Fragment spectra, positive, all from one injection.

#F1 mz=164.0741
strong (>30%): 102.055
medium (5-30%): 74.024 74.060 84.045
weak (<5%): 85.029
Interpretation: S-methylmethionine, C[S+](C)CCC(N)C(=O)O; C6H14NO2S, [M]+. No standard was run. Class: Carboxylic acids and derivatives. tR 54 s.
Candidates for C6H14NO2S [M]+, with the chance of each: S-methylmethionine, C[S+](C)CCC(N)C(=O)O: 0.91 | none of these: 0.09
Peak assignments: m/z 74.024 C2H4NO2+ (C4H10S lost) | m/z 74.060 C3H8NO+ (C3H6OS lost) | m/z 84.045 C4H6NO+ (C2H8OS lost) | m/z 102.055 C4H8NO2+ (C2H6S lost)

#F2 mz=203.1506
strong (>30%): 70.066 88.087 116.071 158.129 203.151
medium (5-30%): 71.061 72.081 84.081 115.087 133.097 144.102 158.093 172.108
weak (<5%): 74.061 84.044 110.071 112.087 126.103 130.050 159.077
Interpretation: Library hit: Symmetric dimethylarginine; C8H18N4O2; [M+H]+; CN=C(NC)NCCCC(N)C(=O)O. The spectrum does not separate it from N,N-dimethylarginine (CN(C)C(N)=NCCCC(N)C(=O)O). Compound class: Organic acids and derivatives / Carboxylic acids and derivatives. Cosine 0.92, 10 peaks. tR 61 s.
Peak assignments: m/z 70.066 C4H8N+ | m/z 71.061 C3H7N2+ | m/z 72.081 C4H10N+ | m/z 88.087 C3H10N3+ | m/z 115.087 C5H11N2O+ (C3H8N2O lost) | m/z 116.071 C5H10NO2+ (C3H9N3 lost) | m/z 126.103 C6H12N3+ (C2H7NO2 lost) | m/z 133.097 C5H13N2O2+ (C3H6N2 lost) | m/z 158.129 C7H16N3O+ (CH3NO lost) | m/z 172.108 C7H14N3O2+ (CH5N lost) | m/z 203.151 C8H19N4O2+ (precursor)

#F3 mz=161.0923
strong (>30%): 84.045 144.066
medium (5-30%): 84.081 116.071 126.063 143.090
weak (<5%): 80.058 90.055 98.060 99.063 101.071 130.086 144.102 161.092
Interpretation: C6H13N2O3+; most likely C6H12N2O3 as [M+H]+. No structure assigned. Class: Carboxylic acids and derivatives. tR 62 s.
Candidates for C6H12N2O3 [M+H]+, with the chance of each: Methyl 2,5-diamino-5-oxopentanoate, COC(=O)C(N)CCC(N)=O: 0.57 | none of these: 0.43
Peak assignments: m/z 84.045 C4H6NO+ (C2H7NO2 lost) | m/z 84.081 C5H10N+ (CH3NO3 lost) | m/z 90.055 C3H8NO2+ (C3H5NO lost) | m/z 116.071 C5H10NO2+ (CH3NO lost) | m/z 144.066 C6H10NO3+ (NH3 lost) | m/z 161.092 C6H13N2O3+ (precursor)

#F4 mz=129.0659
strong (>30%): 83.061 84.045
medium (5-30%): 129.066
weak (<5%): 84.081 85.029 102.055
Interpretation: Glutamine, NC(=O)CCC(N)C(=O)O; C5H10N2O3, [M+H-H2O]+. No standard was run. Class: Carboxylic acids and derivatives. tR 65 s.
Candidates for C5H10N2O3 [M+H-H2O]+, with the chance of each: Glutamine, NC(=O)CCC(N)C(=O)O: 0.93 | none of these: 0.07
Peak assignments: m/z 83.061 C4H7N2+ (CH2O2 lost) | m/z 84.045 C4H6NO+ (CH3NO lost) | m/z 85.029 C4H5O2+ (CH4N2 lost) | m/z 129.066 C5H9N2O2+ (precursor)

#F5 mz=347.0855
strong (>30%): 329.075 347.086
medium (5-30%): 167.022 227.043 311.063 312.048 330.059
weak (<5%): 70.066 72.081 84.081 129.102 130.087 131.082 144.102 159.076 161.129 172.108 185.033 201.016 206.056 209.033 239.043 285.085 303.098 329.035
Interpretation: C11H20KN2O8+; most likely C11H20N2O8 as [M+K]+. No structure assigned. Class: Carboxylic acids and derivatives. This ion alone may not settle the call. tR 66 s.
Peak assignments: m/z 70.066 C4H8N+ | m/z 84.081 C5H10N+ | m/z 129.102 C6H13N2O+ | m/z 130.087 C6H12NO2+ | m/z 131.082 C5H11N2O2+ | m/z 161.129 C7H17N2O2+ | m/z 167.022 C5H8KN2O2+ | m/z 185.033 C5H10KN2O3+ | m/z 201.016 C6H10KO5+ | m/z 209.033 C7H10KN2O3+ | m/z 227.043 C7H12KN2O4+ | m/z 311.063 C11H16KN2O6+ (2 H2O lost) | m/z 312.048 C11H15KNO7+ (H2O + NH3 lost) | m/z 329.075 C11H18KN2O7+ (H2O lost) | m/z 330.059 C11H17KNO8+ (NH3 lost) | m/z 347.086 C11H20KN2O8+ (precursor)

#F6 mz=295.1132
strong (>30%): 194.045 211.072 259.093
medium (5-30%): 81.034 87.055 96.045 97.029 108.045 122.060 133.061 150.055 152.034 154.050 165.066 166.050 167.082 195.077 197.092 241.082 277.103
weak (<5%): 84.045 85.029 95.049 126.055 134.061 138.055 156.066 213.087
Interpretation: C10H19N2O8+; most likely C10H18N2O8 as [M+H]+. No structure assigned. Class: Carboxylic acids and derivatives. tR 66 s.
Candidates for C10H18N2O8 [M+H]+, with the chance of each: Fructose-asparagine, NC(=O)CC(NCC(=O)C(O)C(O)C(O)CO)C(=O)O: 0.31 | NC(=O)CC(NCC1(O)OCC(O)C(O)C1O)C(=O)O: 0.04 | NC(=O)CC(NC(C=O)C(O)C(O)C(O)CO)C(=O)O (in silico): 0.04 | none of these: 0.61
Peak assignments: m/z 81.034 C5H5O+ | m/z 87.055 C3H7N2O+ | m/z 95.049 C6H7O+ | m/z 96.045 C5H6NO+ | m/z 97.029 C5H5O2+ | m/z 108.045 C6H6NO+ | m/z 122.060 C7H8NO+ | m/z 126.055 C6H8NO2+ | m/z 133.061 C4H9N2O3+ | m/z 134.061 C8H8NO+ | m/z 150.055 C8H8NO2+ | m/z 152.034 C7H6NO3+ | m/z 154.050 C7H8NO3+ | m/z 165.066 C8H9N2O2+ | m/z 166.050 C8H8NO3+ | m/z 167.082 C8H11N2O2+ | m/z 194.045 C9H8NO4+ | m/z 195.077 C9H11N2O3+ | m/z 197.092 C9H13N2O3+ (CH6O5 lost) | m/z 211.072 C9H11N2O4+ (CH8O4 lost) | m/z 213.087 C9H13N2O4+ (CH6O4 lost) | m/z 241.082 C10H13N2O5+ (3 H2O lost) | m/z 259.093 C10H15N2O6+ (2 H2O lost) | m/z 277.103 C10H17N2O7+ (H2O lost)

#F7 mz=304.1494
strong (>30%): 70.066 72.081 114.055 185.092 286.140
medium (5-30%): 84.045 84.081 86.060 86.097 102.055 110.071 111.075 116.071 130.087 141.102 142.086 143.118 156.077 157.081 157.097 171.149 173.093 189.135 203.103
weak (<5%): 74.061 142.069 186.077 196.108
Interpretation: C12H22N3O6+; most likely C12H21N3O6 as [M+H]+. No structure assigned. tR 72 s.
Candidates for C12H21N3O6 [M+H]+, with the chance of each: Nicotianamine, NC(CCNC(CCN1CCC1C(=O)O)C(=O)O)C(=O)O: 0.48 | none of these: 0.52
Peak assignments: m/z 70.066 C4H8N+ | m/z 72.081 C4H10N+ | m/z 74.061 C3H8NO+ | m/z 84.045 C4H6NO+ | m/z 84.081 C5H10N+ | m/z 86.060 C4H8NO+ | m/z 86.097 C5H12N+ | m/z 102.055 C4H8NO2+ | m/z 110.071 C5H8N3+ | m/z 114.055 C5H8NO2+ | m/z 116.071 C5H10NO2+ | m/z 130.087 C6H12NO2+ | m/z 141.102 C7H13N2O+ | m/z 142.086 C7H12NO2+ | m/z 143.118 C7H15N2O+ | m/z 156.077 C6H10N3O2+ | m/z 157.097 C7H13N2O2+ | m/z 171.149 C9H19N2O+ | m/z 173.093 C7H13N2O3+ | m/z 185.092 C8H13N2O3+ | m/z 186.077 C8H12NO4+ | m/z 196.108 C9H14N3O2+ | m/z 203.103 C8H15N2O4+ | m/z 286.140 C12H20N3O5+ (H2O lost)

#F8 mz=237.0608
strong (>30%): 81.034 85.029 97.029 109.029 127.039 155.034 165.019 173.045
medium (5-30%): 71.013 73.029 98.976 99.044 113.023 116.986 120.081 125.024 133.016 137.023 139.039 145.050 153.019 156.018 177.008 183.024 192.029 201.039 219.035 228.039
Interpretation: Best formula C8H12O8 as [M+H]+; not identified further. tR 96 s.
Peak assignments: m/z 71.013 C3H3O2+ | m/z 73.029 C3H5O2+ | m/z 81.034 C5H5O+ | m/z 85.029 C4H5O2+ | m/z 97.029 C5H5O2+ | m/z 99.044 C5H7O2+ | m/z 109.029 C6H5O2+ | m/z 113.023 C5H5O3+ | m/z 125.024 C6H5O3+ | m/z 127.039 C6H7O3+ | m/z 137.023 C7H5O3+ | m/z 139.039 C7H7O3+ (CH6O5 lost) | m/z 145.050 C6H9O4+ (C2H4O4 lost) | m/z 153.019 C7H5O4+ (CH8O4 lost) | m/z 155.034 C7H7O4+ (CH6O4 lost) | m/z 165.019 C8H5O4+ (H8O4 lost) | m/z 173.045 C7H9O5+ (CH2O2 + H2O lost) | m/z 201.039 C8H9O6+ (2 H2O lost)

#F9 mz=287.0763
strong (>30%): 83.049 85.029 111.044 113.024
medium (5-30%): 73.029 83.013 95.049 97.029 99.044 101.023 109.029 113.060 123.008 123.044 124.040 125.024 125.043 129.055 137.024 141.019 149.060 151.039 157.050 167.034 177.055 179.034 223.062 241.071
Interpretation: Tentative composition C12H15O8+. tR 169 s.
Peak assignments: m/z 73.029 C3H5O2+ | m/z 83.013 C4H3O2+ | m/z 83.049 C5H7O+ | m/z 85.029 C4H5O2+ | m/z 95.049 C6H7O+ | m/z 97.029 C5H5O2+ | m/z 99.044 C5H7O2+ | m/z 101.023 C4H5O3+ | m/z 109.029 C6H5O2+ | m/z 111.044 C6H7O2+ | m/z 113.024 C5H5O3+ | m/z 113.060 C6H9O2+ | m/z 123.044 C7H7O2+ | m/z 125.024 C6H5O3+ | m/z 129.055 C6H9O3+ | m/z 137.024 C7H5O3+ | m/z 141.019 C6H5O4+ | m/z 149.060 C9H9O2+ | m/z 151.039 C8H7O3+ | m/z 157.050 C7H9O4+ | m/z 167.034 C8H7O4+ | m/z 177.055 C10H9O3+ | m/z 179.034 C9H7O4+ | m/z 223.062 C11H11O5+ (CH2O2 + H2O lost) | m/z 241.071 C11H13O6+ (CH2O2 lost)

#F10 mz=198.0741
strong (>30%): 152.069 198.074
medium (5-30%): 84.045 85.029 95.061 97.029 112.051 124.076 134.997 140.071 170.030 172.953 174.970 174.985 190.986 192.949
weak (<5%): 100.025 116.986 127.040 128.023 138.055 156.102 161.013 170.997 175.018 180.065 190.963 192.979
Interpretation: The ion is C7H13NNaO4+. tR 190 s.
Candidates for C7H13NO4 [M+Na]+, with the chance of each: 2-aminoheptanedioic acid, NC(CCCCC(=O)O)C(=O)O: 0.11 | 2-[[(1R)-1-carboxyethyl]amino]butanoic acid, CCC(NC(C)C(=O)O)C(=O)O: 0.03 | none of these: 0.86
Peak assignments: m/z 84.045 C4H6NO+ | m/z 85.029 C4H5O2+ | m/z 97.029 C5H5O2+ | m/z 124.076 C7H10NO+ (H3NaO3 lost) | m/z 140.071 C7H10NO2+ (H3NaO2 lost) | m/z 152.069 C6H11NNaO2+ (CH2O2 lost) | m/z 198.074 C7H13NNaO4+ (precursor)

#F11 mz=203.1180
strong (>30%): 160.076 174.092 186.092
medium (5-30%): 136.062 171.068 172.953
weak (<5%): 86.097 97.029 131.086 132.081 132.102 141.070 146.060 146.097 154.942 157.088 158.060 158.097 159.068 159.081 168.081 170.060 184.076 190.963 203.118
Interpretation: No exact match. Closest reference: a known compound, COc1cc2c(cn1)C1NCCC1CC2 ([M+H]+ 205.1335), shifted by -2.0157 (-H2). (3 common, 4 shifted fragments) Likely C12H14N2O, observed as [M+H]+. The link is tentative. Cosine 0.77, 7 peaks. tR 213 s.
Peak assignments: m/z 131.086 C10H11+ (C2H4N2O lost) | m/z 132.081 C9H10N+ (C3H5NO lost) | m/z 146.060 C9H8NO+ (C3H7N lost) | m/z 158.060 C10H8NO+ (C2H7N lost) | m/z 158.097 C11H12N+ (CH3NO lost) | m/z 160.076 C10H10NO+ (C2H5N lost) | m/z 174.092 C11H12NO+ (CH3N lost) | m/z 186.092 C12H12NO+ (NH3 lost) | m/z 203.118 C12H15N2O+ (precursor)

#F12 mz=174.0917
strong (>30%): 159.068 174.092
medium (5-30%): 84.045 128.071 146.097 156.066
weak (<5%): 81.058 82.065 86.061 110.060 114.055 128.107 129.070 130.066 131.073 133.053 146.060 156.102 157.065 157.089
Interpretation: The ion is C11H12NO+. Possibly formed in the source. tR 223 s.
Peak assignments: m/z 82.065 C5H8N+ (C6H4O lost) | m/z 84.045 C4H6NO+ (C7H6 lost) | m/z 110.060 C6H8NO+ (C5H4 lost) | m/z 129.070 C10H9+ (CH3NO lost) | m/z 146.060 C9H8NO+ (C2H4 lost) | m/z 146.097 C10H12N+ (CO lost) | m/z 159.068 C10H9NO+• | m/z 174.092 C11H12NO+ (precursor)

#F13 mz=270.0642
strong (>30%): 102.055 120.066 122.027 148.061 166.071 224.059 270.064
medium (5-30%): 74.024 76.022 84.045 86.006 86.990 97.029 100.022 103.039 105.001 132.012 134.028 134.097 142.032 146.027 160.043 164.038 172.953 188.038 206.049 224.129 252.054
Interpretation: C8H16NO7S+; most likely C8H15NO7S as [M+H]+. No structure assigned. Class: Carboxylic acids and derivatives. tR 244 s.
Candidates for C8H15NO7S [M+H]+, with the chance of each: O=C(O)C(CS)NCC(O)C(O)C(O)C(=O)O (in silico): 0.07 | O=C(O)C(CS)NC(C(=O)O)C(O)C(O)CO (in silico): 0.06 | none of these: 0.87
Peak assignments: m/z 74.024 C2H4NO2+ | m/z 76.022 C2H6NS+ | m/z 84.045 C4H6NO+ | m/z 86.006 C3H4NS+ | m/z 86.990 C3H3OS+ | m/z 97.029 C5H5O2+ | m/z 100.022 C4H6NS+ | m/z 102.055 C4H8NO2+ | m/z 103.039 C4H7O3+ | m/z 105.001 C3H5O2S+ | m/z 120.066 C4H10NO3+ | m/z 122.027 C3H8NO2S+ | m/z 132.012 C4H6NO2S+ | m/z 134.028 C4H8NO2S+ | m/z 142.032 C6H8NOS+ | m/z 146.027 C5H8NO2S+ | m/z 148.061 C5H10NO4+ | m/z 160.043 C6H10NO2S+ | m/z 164.038 C5H10NO3S+ | m/z 166.071 C5H12NO5+ | m/z 188.038 C7H10NO3S+ (CH6O4 lost) | m/z 206.049 C7H12NO4S+ (CH2O2 + H2O lost) | m/z 224.059 C7H14NO5S+ (CH2O2 lost) | m/z 252.054 C8H14NO6S+ (H2O lost) | m/z 270.064 C8H16NO7S+ (precursor)

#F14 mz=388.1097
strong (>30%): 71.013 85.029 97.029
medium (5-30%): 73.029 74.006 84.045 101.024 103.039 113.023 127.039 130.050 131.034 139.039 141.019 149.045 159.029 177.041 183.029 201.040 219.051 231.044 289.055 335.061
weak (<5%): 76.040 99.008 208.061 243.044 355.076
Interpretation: The ion is C12H22NO13+. tR 271 s.
Peak assignments: m/z 71.013 C3H3O2+ | m/z 73.029 C3H5O2+ | m/z 85.029 C4H5O2+ | m/z 97.029 C5H5O2+ | m/z 101.024 C4H5O3+ | m/z 103.039 C4H7O3+ | m/z 113.023 C5H5O3+ | m/z 127.039 C6H7O3+ | m/z 131.034 C5H7O4+ | m/z 139.039 C7H7O3+ | m/z 141.019 C6H5O4+ | m/z 149.045 C5H9O5+ | m/z 159.029 C6H7O5+ | m/z 177.041 C6H9O6+ | m/z 183.029 C8H7O5+ | m/z 201.040 C8H9O6+ | m/z 208.061 C10H10NO4+ | m/z 219.051 C8H11O7+ | m/z 289.055 C11H13O9+ (CH9NO4 lost) | m/z 335.061 C12H15O11+ (2 H2O + NH3 lost)

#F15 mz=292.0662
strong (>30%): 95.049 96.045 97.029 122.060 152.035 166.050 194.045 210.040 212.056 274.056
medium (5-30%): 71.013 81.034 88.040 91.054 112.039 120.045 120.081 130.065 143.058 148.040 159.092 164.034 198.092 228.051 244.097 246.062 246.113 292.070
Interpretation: Formula only (level 4): ion C10H14NO9+; adduct uncertain. tR 273 s.
Peak assignments: m/z 71.013 C3H3O2+ | m/z 81.034 C5H5O+ | m/z 88.040 C3H6NO2+ | m/z 91.054 C7H7+ | m/z 95.049 C6H7O+ | m/z 96.045 C5H6NO+ | m/z 97.029 C5H5O2+ | m/z 112.039 C5H6NO2+ | m/z 120.045 C7H6NO+ | m/z 122.060 C7H8NO+ | m/z 148.040 C8H6NO2+ | m/z 152.035 C7H6NO3+ | m/z 164.034 C8H6NO3+ | m/z 166.050 C8H8NO3+ | m/z 194.045 C9H8NO4+ (CH6O5 lost) | m/z 210.040 C9H8NO5+ (CH6O4 lost) | m/z 212.056 C9H10NO5+ (CH4O4 lost) | m/z 228.051 C9H10NO6+ (CH2O2 + H2O lost) | m/z 246.062 C9H12NO7+ (CH2O2 lost) | m/z 274.056 C10H12NO8+ (H2O lost) | m/z 292.070 C10H14NO9+ (precursor)

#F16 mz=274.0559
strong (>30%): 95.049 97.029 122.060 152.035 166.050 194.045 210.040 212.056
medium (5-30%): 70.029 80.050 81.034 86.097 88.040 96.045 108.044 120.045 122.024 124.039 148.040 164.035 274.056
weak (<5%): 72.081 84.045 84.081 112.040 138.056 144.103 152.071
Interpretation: Tentative composition C10H12NO8+. May be an in-source fragment of F15. tR 274 s.
Peak assignments: m/z 70.029 C3H4NO+ | m/z 80.050 C5H6N+ | m/z 81.034 C5H5O+ | m/z 84.045 C4H6NO+ | m/z 88.040 C3H6NO2+ | m/z 95.049 C6H7O+ | m/z 96.045 C5H6NO+ | m/z 97.029 C5H5O2+ | m/z 108.044 C6H6NO+ | m/z 120.045 C7H6NO+ | m/z 122.024 C6H4NO2+ | m/z 122.060 C7H8NO+ | m/z 124.039 C6H6NO2+ | m/z 138.056 C7H8NO2+ | m/z 148.040 C8H6NO2+ | m/z 152.035 C7H6NO3+ | m/z 152.071 C8H10NO2+ | m/z 164.035 C8H6NO3+ | m/z 166.050 C8H8NO3+ | m/z 194.045 C9H8NO4+ (CH4O4 lost) | m/z 210.040 C9H8NO5+ (CH2O2 + H2O lost) | m/z 212.056 C9H10NO5+ (CH2O3 lost) | m/z 274.056 C10H12NO8+ (precursor)

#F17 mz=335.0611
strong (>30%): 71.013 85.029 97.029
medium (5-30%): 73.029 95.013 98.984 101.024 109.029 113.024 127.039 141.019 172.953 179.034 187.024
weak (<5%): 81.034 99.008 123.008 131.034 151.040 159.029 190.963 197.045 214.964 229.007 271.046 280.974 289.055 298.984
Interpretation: Tentative composition C12H15O11+. tR 279 s.
Peak assignments: m/z 71.013 C3H3O2+ | m/z 73.029 C3H5O2+ | m/z 85.029 C4H5O2+ | m/z 95.013 C5H3O2+ | m/z 97.029 C5H5O2+ | m/z 101.024 C4H5O3+ | m/z 109.029 C6H5O2+ | m/z 113.024 C5H5O3+ | m/z 127.039 C6H7O3+ | m/z 141.019 C6H5O4+ | m/z 159.029 C6H7O5+ | m/z 179.034 C9H7O4+ | m/z 187.024 C7H7O6+

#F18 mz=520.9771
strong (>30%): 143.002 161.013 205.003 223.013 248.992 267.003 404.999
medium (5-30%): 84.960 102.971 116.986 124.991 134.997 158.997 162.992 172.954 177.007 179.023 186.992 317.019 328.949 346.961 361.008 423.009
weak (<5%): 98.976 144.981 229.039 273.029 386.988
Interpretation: Unknown. tR 302 s.

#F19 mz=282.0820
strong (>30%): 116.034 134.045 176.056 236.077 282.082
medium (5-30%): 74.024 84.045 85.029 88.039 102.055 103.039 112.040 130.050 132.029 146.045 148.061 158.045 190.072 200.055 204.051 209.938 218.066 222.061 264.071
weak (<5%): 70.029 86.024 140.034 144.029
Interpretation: C9H16NO9+; most likely C9H15NO9 as [M+H]+. No structure assigned. Class: Carboxylic acids and derivatives. tR 364 s.
Peak assignments: m/z 70.029 C3H4NO+ | m/z 74.024 C2H4NO2+ | m/z 84.045 C4H6NO+ | m/z 85.029 C4H5O2+ | m/z 86.024 C3H4NO2+ | m/z 88.039 C3H6NO2+ | m/z 102.055 C4H8NO2+ | m/z 103.039 C4H7O3+ | m/z 112.040 C5H6NO2+ | m/z 116.034 C4H6NO3+ | m/z 130.050 C5H8NO3+ | m/z 132.029 C4H6NO4+ | m/z 134.045 C4H8NO4+ | m/z 140.034 C6H6NO3+ | m/z 144.029 C5H6NO4+ | m/z 146.045 C5H8NO4+ | m/z 148.061 C5H10NO4+ | m/z 158.045 C6H8NO4+ | m/z 176.056 C6H10NO5+ | m/z 190.072 C7H12NO5+ (C2H4O4 lost) | m/z 200.055 C8H10NO5+ (CH6O4 lost) | m/z 204.051 C7H10NO6+ (C2H6O3 lost) | m/z 218.066 C8H12NO6+ (CH2O2 + H2O lost) | m/z 222.061 C7H12NO7+ (C2H4O2 lost) | m/z 236.077 C8H14NO7+ (CH2O2 lost) | m/z 264.071 C9H14NO8+ (H2O lost) | m/z 282.082 C9H16NO9+ (precursor)

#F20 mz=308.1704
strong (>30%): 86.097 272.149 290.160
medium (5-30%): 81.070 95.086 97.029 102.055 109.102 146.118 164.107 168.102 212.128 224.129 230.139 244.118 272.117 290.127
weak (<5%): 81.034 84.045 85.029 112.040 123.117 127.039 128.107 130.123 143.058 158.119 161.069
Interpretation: C13H26NO7+; most likely C13H25NO7 as [M+H]+. No structure assigned. Class: Carboxylic acids and derivatives. tR 373 s.
Peak assignments: m/z 81.034 C5H5O+ | m/z 81.070 C6H9+ | m/z 84.045 C4H6NO+ | m/z 85.029 C4H5O2+ | m/z 86.097 C5H12N+ | m/z 95.086 C7H11+ | m/z 97.029 C5H5O2+ | m/z 102.055 C4H8NO2+ | m/z 109.102 C8H13+ | m/z 112.040 C5H6NO2+ | m/z 128.107 C7H14NO+ | m/z 130.123 C7H16NO+ | m/z 146.118 C7H16NO2+ | m/z 164.107 C10H14NO+ | m/z 168.102 C9H14NO2+ | m/z 212.128 C11H18NO3+ (C2H8O4 lost) | m/z 224.129 C12H18NO3+ (CH8O4 lost) | m/z 230.139 C11H20NO4+ (C2H6O3 lost) | m/z 244.118 C11H18NO5+ (C2H8O2 lost) | m/z 272.149 C13H22NO5+ (2 H2O lost) | m/z 290.160 C13H24NO6+ (H2O lost)

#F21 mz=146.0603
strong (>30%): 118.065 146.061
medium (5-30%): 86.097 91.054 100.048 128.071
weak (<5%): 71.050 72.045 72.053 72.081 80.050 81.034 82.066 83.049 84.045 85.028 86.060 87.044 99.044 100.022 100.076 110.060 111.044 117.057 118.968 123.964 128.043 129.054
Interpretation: The ion is C9H8NO+. Possibly formed in the source. tR 457 s.
Peak assignments: m/z 81.034 C5H5O+ (C4H3N lost) | m/z 91.054 C7H7+ (C2HNO lost) | m/z 118.065 C8H8N+ (CO lost) | m/z 146.061 C9H8NO+ (precursor)

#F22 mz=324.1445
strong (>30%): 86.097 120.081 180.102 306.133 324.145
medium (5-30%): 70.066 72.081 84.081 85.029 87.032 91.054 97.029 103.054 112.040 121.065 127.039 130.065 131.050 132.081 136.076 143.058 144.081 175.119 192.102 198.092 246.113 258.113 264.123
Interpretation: The ion is C16H22NO6+. tR 458 s.
Peak assignments: m/z 70.066 C4H8N+ | m/z 72.081 C4H10N+ | m/z 84.081 C5H10N+ | m/z 85.029 C4H5O2+ | m/z 86.097 C5H12N+ | m/z 91.054 C7H7+ | m/z 97.029 C5H5O2+ | m/z 103.054 C8H7+ | m/z 112.040 C5H6NO2+ | m/z 120.081 C8H10N+ | m/z 121.065 C8H9O+ | m/z 127.039 C6H7O3+ | m/z 130.065 C9H8N+ | m/z 131.050 C9H7O+ | m/z 132.081 C9H10N+ | m/z 136.076 C8H10NO+ | m/z 144.081 C10H10N+ | m/z 180.102 C10H14NO2+ | m/z 192.102 C11H14NO2+ | m/z 198.092 C13H12NO+ | m/z 246.113 C14H16NO3+ (C2H6O3 lost) | m/z 258.113 C15H16NO3+ (CH6O3 lost) | m/z 264.123 C14H18NO4+ (C2H4O2 lost) | m/z 306.133 C16H20NO5+ (H2O lost) | m/z 324.145 C16H22NO6+ (precursor)

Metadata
Source given for the study: Solanum lycopersicum
Mass spectrometer: Q Exactive
Method: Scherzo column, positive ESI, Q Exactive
Extract: methanol-water (1:1)
Study: Tomato Endophyte Positive Mode
